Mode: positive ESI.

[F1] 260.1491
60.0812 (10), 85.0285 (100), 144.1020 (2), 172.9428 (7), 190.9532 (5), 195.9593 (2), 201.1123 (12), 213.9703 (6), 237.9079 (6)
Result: Assigned ions: 201.1123 C10H17O4+, 85.0285 C4H5O2+. CAR 5:1;O, C12H21NO5, [M+H]+; acylcarnitine by its class-specific fragments. RT 2.8 min.

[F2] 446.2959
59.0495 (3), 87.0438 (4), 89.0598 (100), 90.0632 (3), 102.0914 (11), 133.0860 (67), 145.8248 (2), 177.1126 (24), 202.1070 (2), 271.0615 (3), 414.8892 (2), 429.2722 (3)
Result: Ion C19H44NO10+, likely [M+NH4]+ of C19H40O10; structure open. Class: Organooxygen compounds. RT 2.9 min.
Candidates for C19H40O10 [M+NH4]+, with the chance of each: CC(O)COCCOCCOCCOCCOCCOCCOCCOCCO: 0.27 | CC(CO)OCCOCCOCCOCCOCCOCCOCCOCCO (in silico): 0.09 | nonaethylene glycol monomethyl ether, COCCOCCOCCOCCOCCOCCOCCOCCOCCO: 0.07 | OCCCOCCOCCOCCOCCOCCOCCOCCOCCO (in silico): 0.04 | other: 0.53

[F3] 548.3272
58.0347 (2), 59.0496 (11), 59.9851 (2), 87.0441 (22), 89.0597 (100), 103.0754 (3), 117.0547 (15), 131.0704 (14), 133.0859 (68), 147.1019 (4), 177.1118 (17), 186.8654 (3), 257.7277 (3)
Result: Ion C23H50NO13+, likely [M+NH4]+ of C23H46O13; structure open. Class: Carboxylic acids and derivatives. RT 3.2 min.
Candidates for C23H46O13 [M+NH4]+, with the chance of each: O=C(O)CCOCCOCCOCCOCCOCCOCCOCCOCCOCCOCCO: 0.20 | COC(=O)COCCOCCOCCOCCOCCOCCOCCOCCOCCOCCO: 0.12 | O=COCCOCCOCCOCCOCCOCCOCCOCCOCCOCCOCCO (in silico): 0.11 | other: 0.57
